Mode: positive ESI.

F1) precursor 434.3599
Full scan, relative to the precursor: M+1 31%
81.069 : 32 [C6H9+]; 93.069 : 15 [C7H9+]; 95.085 : 42 [C7H11+]; 107.085 : 31 [C8H11+]; 109.101 : 100 [C8H13+]; 119.085 : 20 [C9H11+]; 121.100 : 40 [C9H13+]; 123.116 : 28 [C9H15+]; 127.111 : 27 [C8H15O+]; 133.100 : 19 [C10H13+]; 135.116 : 30 [C10H15+]; 137.132 : 12 [C10H17+]; 147.116 : 23 [C11H15+]; 149.132 : 28 [C11H17+]; 159.116 : 17 [C12H15+]; 161.131 : 18 [C12H17+]; 163.147 : 14 [C12H19+]; 175.147 : 13 [C13H19+]
Result: Ion C27H48NO3+, likely [M+NH4]+ of C27H44O3; structure open. (p = 0.75). Elutes at 7.5 min. CE 27.
Ranked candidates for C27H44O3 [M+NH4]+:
- Secalciferol, C=C1CCC(O)CC1=CC=C1CCCC2(C)C1CCC2C(C)CCC(O)C(C)(C)O (11%)
- other (89%)

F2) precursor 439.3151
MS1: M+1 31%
81.069 : 12 [C6H9+]; 83.010 : 6 [C2H4NaO2+]; 95.085 : 5 [C7H11+]; 137.132 : 4 [C10H17+]; 379.294 : 100 [C25H40NaO+ loss of C2H4O2]; 439.314 : 51 [C27H44NaO3+ precursor]
Result: Ion C27H44NaO3+, likely [M+Na]+ of C27H44O3; structure open. Likely class: Prenol lipids. (p = 0.95). Elutes at 7.5 min. CE 27.
Ranked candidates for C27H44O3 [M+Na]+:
- CC(=O)OCC=C(C)CCC=C(C)CCC(=O)C(C)CCC=C(C)CCC=C(C)C (20%)
- CC(=O)OCC=C(C)CCC=C(C)C(O)CC=C(C)CCC=C(C)CCC=C(C)C (5%)
- other (75%)

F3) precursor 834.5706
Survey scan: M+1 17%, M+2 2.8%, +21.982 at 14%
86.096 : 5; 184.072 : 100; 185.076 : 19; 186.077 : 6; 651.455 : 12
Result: No confident match or formula. Elutes at 7.5 min. CE 27.

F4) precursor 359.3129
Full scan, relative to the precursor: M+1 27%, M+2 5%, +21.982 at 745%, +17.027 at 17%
81.069 : 58 [C6H9+]; 83.085 : 35 [C6H11+]; 85.101 : 59 [C6H13+]; 95.085 : 100 [C7H11+]; 96.088 : 9; 97.101 : 49 [C7H13+]; 109.101 : 75 [C8H13+]; 110.104 : 24; 111.116 : 30 [C8H15+]; 121.101 : 9 [C9H13+]; 123.116 : 37 [C9H15+]; 123.121 : 7; 137.132 : 13 [C10H17+]; 149.132 : 8; 151.147 : 7 [C11H19+]; 267.267 : 7 [C18H35O+ loss of C3H8O3]; 285.278 : 18 [C18H37O2+ loss of C3H6O2]; 341.303 : 93 [C21H41O3+ loss of H2O]
Result: [M+H]+ of C21H42O4. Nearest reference: MG 18:0; the fit is partial. Elutes at 7.5 min. CE 27.

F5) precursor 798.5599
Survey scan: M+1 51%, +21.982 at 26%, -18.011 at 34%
184.072 : 100 [C5H15NO4P+]
Result: [M+H]+ of PC 36:4;O, C44H80NO9P. (p = 0.98). Elutes at 7.6 min. CE 27.

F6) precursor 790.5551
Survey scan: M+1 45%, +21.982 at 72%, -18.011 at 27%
184.072 : 100 [C5H15NO4P+]
Result: Ion C42H81NO10P+, likely [M+H]+ of C42H80NO10P; structure open. Likely class: Glycerophospholipids. (p = 0.94). Elutes at 7.6 min. CE 27.

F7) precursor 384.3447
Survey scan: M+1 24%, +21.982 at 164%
81.069 : 12 [C6H9+]; 83.085 : 22 [C6H11+]; 95.085 : 22 [C7H11+]; 97.101 : 30 [C7H13+]; 100.075 : 10 [C5H10NO+]; 109.101 : 16 [C8H13+]; 111.116 : 16 [C8H15+]; 114.091 : 13 [C6H12NO+]; 121.101 : 14 [C9H13+]; 123.116 : 12 [C9H15+]; 125.132 : 9 [C9H17+]; 128.106 : 9 [C7H14NO+]; 135.116 : 19 [C10H15+]; 149.132 : 17 [C11H17+]; 163.147 : 13 [C12H19+]; 303.302 : 48 [C22H39+ loss of CH7NO3]; 321.313 : 47 [C22H41O+ loss of CH5NO2]; 338.339 : 100 [C22H44NO+ loss of CH2O2]
Result: Ion C23H46NO3+, likely [M+H]+ of C23H45NO3; structure open. (p = 0.93). Elutes at 7.6 min. CE 27.
Ranked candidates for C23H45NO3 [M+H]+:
- 23-amino-23-oxotricosanoic acid, NC(=O)CCCCCCCCCCCCCCCCCCCCCC(=O)O (13%)
- other (87%)

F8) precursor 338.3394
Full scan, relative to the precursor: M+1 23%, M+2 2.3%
81.070 : 42 [C6H9+]; 83.085 : 73 [C6H11+]; 95.085 : 67 [C7H11+]; 97.101 : 100 [C7H13+]; 100.075 : 28 [C5H10NO+]; 109.101 : 42 [C8H13+]; 111.080 : 26 [C7H11O+]; 111.116 : 39 [C8H15+]; 114.091 : 29 [C6H12NO+]; 121.101 : 37 [C9H13+]; 123.116 : 22 [C9H15+]; 125.095 : 23 [C8H13O+]; 135.116 : 54 [C10H15+]; 149.132 : 39 [C11H17+]; 163.147 : 25 [C12H19+]; 303.302 : 46 [C22H39+ loss of H2O + NH3]; 321.313 : 34 [C22H41O+ loss of NH3]; 338.339 : 54 [C22H44NO+ precursor]
Result: Ion formula C22H44NO+; adduct and structure open. May be an in-source fragment. (p = 1.00). Elutes at 7.6 min. CE 27.

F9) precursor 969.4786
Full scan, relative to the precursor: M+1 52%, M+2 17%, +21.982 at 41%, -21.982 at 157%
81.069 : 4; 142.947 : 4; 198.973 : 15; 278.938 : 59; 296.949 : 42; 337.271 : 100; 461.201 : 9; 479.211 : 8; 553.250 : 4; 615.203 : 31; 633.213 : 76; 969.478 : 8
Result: Unassigned. Elutes at 7.6 min. CE 27.

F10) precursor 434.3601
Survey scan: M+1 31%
81.069 : 41 [C6H9+]; 83.049 : 15 [C5H7O+]; 93.069 : 16 [C7H9+]; 95.085 : 46 [C7H11+]; 105.069 : 14 [C8H9+]; 107.085 : 34 [C8H11+]; 109.101 : 100 [C8H13+]; 119.085 : 19 [C9H11+]; 121.100 : 41 [C9H13+]; 123.116 : 32 [C9H15+]; 127.111 : 26 [C8H15O+]; 133.100 : 19 [C10H13+]; 135.116 : 29 [C10H15+]; 147.116 : 24 [C11H15+]; 149.132 : 31 [C11H17+]; 159.116 : 16 [C12H15+]; 161.131 : 19 [C12H17+]; 163.147 : 15 [C12H19+]
Result: Ion C27H48NO3+, likely [M+NH4]+ of C27H44O3; structure open. (p = 0.75). Elutes at 7.6 min. CE 27.
Ranked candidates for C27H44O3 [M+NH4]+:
- Secalciferol, C=C1CCC(O)CC1=CC=C1CCCC2(C)C1CCC2C(C)CCC(O)C(C)(C)O (11%)
- other (89%)

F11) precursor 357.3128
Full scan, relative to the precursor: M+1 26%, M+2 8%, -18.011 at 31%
81.069 : 24 [C6H9+]; 93.069 : 12 [C7H9+]; 95.085 : 29 [C7H11+]; 107.085 : 19 [C8H11+]; 109.101 : 100 [C8H13+]; 119.085 : 11 [C9H11+]; 121.100 : 25 [C9H13+]; 123.116 : 20 [C9H15+]; 127.111 : 25 [C8H15O+]; 133.100 : 10 [C10H13+]; 135.116 : 19 [C10H15+]; 137.132 : 10 [C10H17+]; 147.116 : 13 [C11H15+]; 149.132 : 18 [C11H17+]; 159.116 : 11 [C12H15+]; 161.132 : 11 [C12H17+]; 163.147 : 11 [C12H19+]; 357.313 : 18 [C25H41O+ precursor]
Result: Ion formula C25H41O+; adduct and structure open. (p = 0.99). Elutes at 7.7 min. CE 27.

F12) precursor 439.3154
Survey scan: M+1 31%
81.069 : 13 [C6H9+]; 83.010 : 10 [C2H4NaO2+]; 95.085 : 6 [C7H11+]; 121.100 : 7 [C9H13+]; 133.085 : 6; 137.132 : 5 [C10H17+]; 239.148 : 4; 379.294 : 100 [C25H40NaO+ loss of C2H4O2]; 439.314 : 51 [C27H44NaO3+ precursor]
Result: Ion C27H44NaO3+, likely [M+Na]+ of C27H44O3; structure open. Likely class: Prenol lipids. (p = 0.93). Elutes at 7.7 min. CE 27.
Ranked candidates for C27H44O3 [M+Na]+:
- CC(=O)OCC=C(C)CCC=C(C)CCC(=O)C(C)CCC=C(C)CCC=C(C)C (20%)
- CC(=O)OCC=C(C)CCC=C(C)C(O)CC=C(C)CCC=C(C)CCC=C(C)C (5%)
- other (75%)

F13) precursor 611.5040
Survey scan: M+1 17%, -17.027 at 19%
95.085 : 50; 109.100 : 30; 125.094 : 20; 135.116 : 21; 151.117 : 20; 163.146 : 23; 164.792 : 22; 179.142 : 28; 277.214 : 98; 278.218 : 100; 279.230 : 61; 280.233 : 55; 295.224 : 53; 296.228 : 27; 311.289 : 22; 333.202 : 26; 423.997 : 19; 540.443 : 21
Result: No confident match or formula. Elutes at 7.7 min. CE 27.

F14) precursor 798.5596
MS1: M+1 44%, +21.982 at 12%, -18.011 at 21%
184.072 : 100 [C5H15NO4P+]
Result: [M+H]+ of PC 36:4;O, C44H80NO9P. (p = 0.98). Elutes at 7.7 min. CE 27.

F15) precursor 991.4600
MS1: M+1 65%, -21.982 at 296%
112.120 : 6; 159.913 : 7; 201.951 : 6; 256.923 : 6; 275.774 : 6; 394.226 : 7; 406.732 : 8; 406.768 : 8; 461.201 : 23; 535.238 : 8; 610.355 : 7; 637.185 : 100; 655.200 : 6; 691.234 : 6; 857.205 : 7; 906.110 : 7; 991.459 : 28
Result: Not annotated. Elutes at 7.7 min. CE 27.

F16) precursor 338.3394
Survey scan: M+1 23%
81.069 : 52 [C6H9+]; 83.085 : 73 [C6H11+]; 95.085 : 75 [C7H11+]; 97.101 : 100 [C7H13+]; 100.075 : 26 [C5H10NO+]; 107.085 : 27 [C8H11+]; 109.101 : 52 [C8H13+]; 111.116 : 61 [C8H15+]; 114.091 : 41 [C6H12NO+]; 121.100 : 43 [C9H13+]; 123.116 : 34 [C9H15+]; 125.095 : 31 [C8H13O+]; 135.116 : 54 [C10H15+]; 149.132 : 52 [C11H17+]; 163.147 : 32 [C12H19+]; 303.302 : 55 [C22H39+ loss of H2O + NH3]; 321.313 : 36 [C22H41O+ loss of NH3]; 338.339 : 76 [C22H44NO+ precursor]
Result: Ion formula C22H44NO+; adduct and structure open. Likely class: Fatty Acyls. May be an in-source fragment. (p = 1.00). Elutes at 7.7 min. CE 27.

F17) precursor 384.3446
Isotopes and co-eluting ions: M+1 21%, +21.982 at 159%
81.069 : 17 [C6H9+]; 83.085 : 23 [C6H11+]; 95.085 : 24 [C7H11+]; 97.101 : 38 [C7H13+]; 109.101 : 16 [C8H13+]; 111.080 : 11 [C7H11O+]; 111.116 : 21 [C8H15+]; 114.091 : 18 [C6H12NO+]; 121.100 : 14 [C9H13+]; 123.116 : 14 [C9H15+]; 125.132 : 11 [C9H17+]; 128.106 : 11 [C7H14NO+]; 135.116 : 23 [C10H15+]; 149.132 : 25 [C11H17+]; 163.147 : 11 [C12H19+]; 303.303 : 41 [C22H39+ loss of CH7NO3]; 321.313 : 46 [C22H41O+ loss of CH5NO2]; 338.339 : 100 [C22H44NO+ loss of CH2O2]
Result: Ion C23H46NO3+, likely [M+H]+ of C23H45NO3; structure open. (p = 0.93). Elutes at 7.7 min. CE 27.
Ranked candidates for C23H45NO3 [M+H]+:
- 23-amino-23-oxotricosanoic acid, NC(=O)CCCCCCCCCCCCCCCCCCCCCC(=O)O (13%)
- other (87%)

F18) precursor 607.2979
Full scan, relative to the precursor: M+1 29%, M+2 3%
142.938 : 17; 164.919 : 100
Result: No annotation. Elutes at 7.7 min. CE 27.

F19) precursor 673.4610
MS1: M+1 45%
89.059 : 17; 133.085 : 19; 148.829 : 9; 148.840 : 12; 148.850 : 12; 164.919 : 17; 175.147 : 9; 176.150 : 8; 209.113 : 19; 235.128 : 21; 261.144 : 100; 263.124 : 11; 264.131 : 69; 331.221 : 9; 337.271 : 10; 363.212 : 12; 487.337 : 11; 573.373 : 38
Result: No confident match or formula. Elutes at 7.7 min. CE 27.

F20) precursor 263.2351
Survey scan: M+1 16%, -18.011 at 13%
81.069 : 100 [C6H9+]; 91.054 : 22 [C7H7+]; 93.069 : 34 [C7H9+]; 95.085 : 100 [C7H11+]; 105.069 : 28 [C8H9+]; 107.085 : 35 [C8H11+]; 109.101 : 76 [C8H13+]; 119.085 : 45 [C9H11+]; 121.101 : 47 [C9H13+]; 123.116 : 36 [C9H15+]; 133.100 : 62 [C10H13+]; 135.116 : 32 [C10H15+]; 147.116 : 39 [C11H15+]; 149.132 : 19 [C11H17+]; 161.131 : 41 [C12H17+]; 175.147 : 23 [C13H19+ loss of C5H12O]; 245.224 : 77 [C18H29+ loss of H2O]; 263.235 : 72 [C18H31O+ precursor]
Result: Ion formula C18H31O+; adduct and structure open. May be an in-source fragment. (p = 1.00). Elutes at 7.8 min. CE 27.

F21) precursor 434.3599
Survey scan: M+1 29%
81.069 : 36 [C6H9+]; 83.049 : 14 [C5H7O+]; 93.069 : 16 [C7H9+]; 95.085 : 42 [C7H11+]; 107.085 : 34 [C8H11+]; 109.101 : 100 [C8H13+]; 119.085 : 19 [C9H11+]; 121.100 : 36 [C9H13+]; 123.116 : 30 [C9H15+]; 127.111 : 25 [C8H15O+]; 133.100 : 19 [C10H13+]; 135.116 : 29 [C10H15+]; 137.132 : 13 [C10H17+]; 147.116 : 21 [C11H15+]; 149.132 : 26 [C11H17+]; 159.116 : 16 [C12H15+]; 161.132 : 17 [C12H17+]; 163.147 : 15 [C12H19+]
Result: Ion C27H48NO3+, likely [M+NH4]+ of C27H44O3; structure open. Likely class: Prenol lipids. (p = 0.75). Elutes at 7.8 min. CE 27.
Ranked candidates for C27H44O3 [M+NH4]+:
- Secalciferol, C=C1CCC(O)CC1=CC=C1CCCC2(C)C1CCC2C(C)CCC(O)C(C)(C)O (11%)
- other (89%)

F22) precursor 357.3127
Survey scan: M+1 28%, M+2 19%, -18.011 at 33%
81.069 : 26 [C6H9+]; 93.069 : 13 [C7H9+]; 95.085 : 33 [C7H11+]; 107.085 : 20 [C8H11+]; 109.101 : 100 [C8H13+]; 119.085 : 10 [C9H11+]; 121.100 : 27 [C9H13+]; 123.116 : 22 [C9H15+]; 127.111 : 28 [C8H15O+]; 133.101 : 12 [C10H13+]; 135.116 : 21 [C10H15+]; 137.132 : 11 [C10H17+]; 147.116 : 13 [C11H15+]; 149.131 : 19 [C11H17+]; 161.131 : 10 [C12H17+]; 163.147 : 14 [C12H19+]; 175.147 : 11 [C13H19+]; 357.312 : 20 [C25H41O+ precursor]
Result: Ion formula C25H41O+; adduct and structure open. (p = 0.99). Elutes at 7.8 min. CE 27.

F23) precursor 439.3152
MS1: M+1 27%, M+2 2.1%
81.069 : 10 [C6H9+]; 83.010 : 6 [C2H4NaO2+]; 89.059 : 9; 95.085 : 6 [C7H11+]; 121.100 : 5 [C9H13+]; 133.085 : 9; 135.116 : 6 [C10H15+]; 148.974 : 4; 257.798 : 4; 330.951 : 5; 339.927 : 4; 358.427 : 5; 363.654 : 5; 379.294 : 100 [C25H40NaO+ loss of C2H4O2]; 379.392 : 5; 387.093 : 5; 417.718 : 5; 439.315 : 35 [C27H44NaO3+ precursor]
Result: Ion C27H44NaO3+, likely [M+Na]+ of C27H44O3; structure open. (p = 0.90). Elutes at 7.8 min. CE 27.
Ranked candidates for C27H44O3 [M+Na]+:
- CC(=O)OCC=C(C)CCC=C(C)CCC(=O)C(C)CCC=C(C)CCC=C(C)C (19%)
- CC(=O)OCC=C(C)CCC=C(C)C(O)CC=C(C)CCC=C(C)CCC=C(C)C (5%)
- other (76%)

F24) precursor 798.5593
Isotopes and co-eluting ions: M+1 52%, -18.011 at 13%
184.072 : 100 [C5H15NO4P+]
Result: [M+H]+ of PC 36:4;O, C44H80NO9P. (p = 0.98). Elutes at 7.8 min. CE 27.

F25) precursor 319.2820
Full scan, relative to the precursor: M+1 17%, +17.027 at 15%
81.069 : 7 [C6H9+]; 83.085 : 27 [C6H11+]; 85.101 : 65 [C6H13+]; 89.059 : 11; 97.100 : 19 [C7H13+]; 101.092 : 6; 103.075 : 100 [C5H11O2+]; 115.874 : 8; 136.074 : 7; 190.937 : 7; 213.872 : 7; 292.696 : 7
Result: Ion C18H39O4+, likely [M+H]+ of C18H38O4; structure open. (p = 0.94). Elutes at 7.8 min. CE 27.
Ranked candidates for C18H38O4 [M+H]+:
- 1-[2-[2-(2-methoxyethoxy)ethoxy]ethoxy]undecane, CCCCCCCCCCCOCCOCCOCCOC (11%)
- other (89%)

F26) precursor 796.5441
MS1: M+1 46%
184.072 : 100 [C5H15NO4P+]
Result: Ion C44H79NO9P+, likely [M+H]+ of C44H78NO9P; structure open. (p = 0.96). Elutes at 7.8 min. CE 27.

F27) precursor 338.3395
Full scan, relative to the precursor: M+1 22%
81.069 : 53 [C6H9+]; 83.085 : 94 [C6H11+]; 85.101 : 29 [C6H13+]; 95.085 : 85 [C7H11+]; 97.101 : 100 [C7H13+]; 100.075 : 32 [C5H10NO+]; 107.085 : 32 [C8H11+]; 109.100 : 55 [C8H13+]; 111.116 : 66 [C8H15+]; 114.091 : 46 [C6H12NO+]; 121.100 : 63 [C9H13+]; 123.116 : 39 [C9H15+]; 128.106 : 27 [C7H14NO+]; 135.116 : 61 [C10H15+]; 149.132 : 50 [C11H17+]; 303.303 : 43 [C22H39+ loss of H2O + NH3]; 321.313 : 48 [C22H41O+ loss of NH3]; 338.339 : 80 [C22H44NO+ precursor]
Result: Ion formula C22H44NO+; adduct and structure open. May be an in-source fragment. (p = 1.00). Elutes at 7.8 min. CE 27.

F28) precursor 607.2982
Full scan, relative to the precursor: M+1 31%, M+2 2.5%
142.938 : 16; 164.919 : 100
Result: Unknown. Elutes at 7.9 min. CE 27.

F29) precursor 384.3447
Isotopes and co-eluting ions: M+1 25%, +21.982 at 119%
81.069 : 17 [C6H9+]; 83.085 : 26 [C6H11+]; 95.085 : 20 [C7H11+]; 97.101 : 28 [C7H13+]; 100.075 : 9 [C5H10NO+]; 109.101 : 15 [C8H13+]; 111.080 : 13 [C7H11O+]; 111.116 : 16 [C8H15+]; 121.101 : 15 [C9H13+]; 123.116 : 12 [C9H15+]; 128.106 : 9 [C7H14NO+]; 135.116 : 19 [C10H15+]; 142.121 : 11 [C8H16NO+]; 149.131 : 21 [C11H17+]; 163.147 : 14 [C12H19+]; 303.302 : 43 [C22H39+ loss of CH7NO3]; 321.313 : 47 [C22H41O+ loss of CH5NO2]; 338.339 : 100 [C22H44NO+ loss of CH2O2]
Result: Ion C23H46NO3+, likely [M+H]+ of C23H45NO3; structure open. (p = 0.93). Elutes at 7.9 min. CE 27.
Ranked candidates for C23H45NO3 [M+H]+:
- 23-amino-23-oxotricosanoic acid, NC(=O)CCCCCCCCCCCCCCCCCCCCCC(=O)O (13%)
- other (87%)

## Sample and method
Species: Helicoverpa armigera
Mass spectrometer: Thermo Fusion Tribrid Orbitrap
Study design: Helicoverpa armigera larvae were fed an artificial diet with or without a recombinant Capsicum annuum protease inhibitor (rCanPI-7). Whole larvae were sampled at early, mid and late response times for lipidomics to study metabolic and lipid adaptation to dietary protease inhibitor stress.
Time: late response (48 h)
Treatment: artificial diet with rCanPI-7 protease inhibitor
Method: positive mode
Material: whole larvae
Medium: artificial diet
Data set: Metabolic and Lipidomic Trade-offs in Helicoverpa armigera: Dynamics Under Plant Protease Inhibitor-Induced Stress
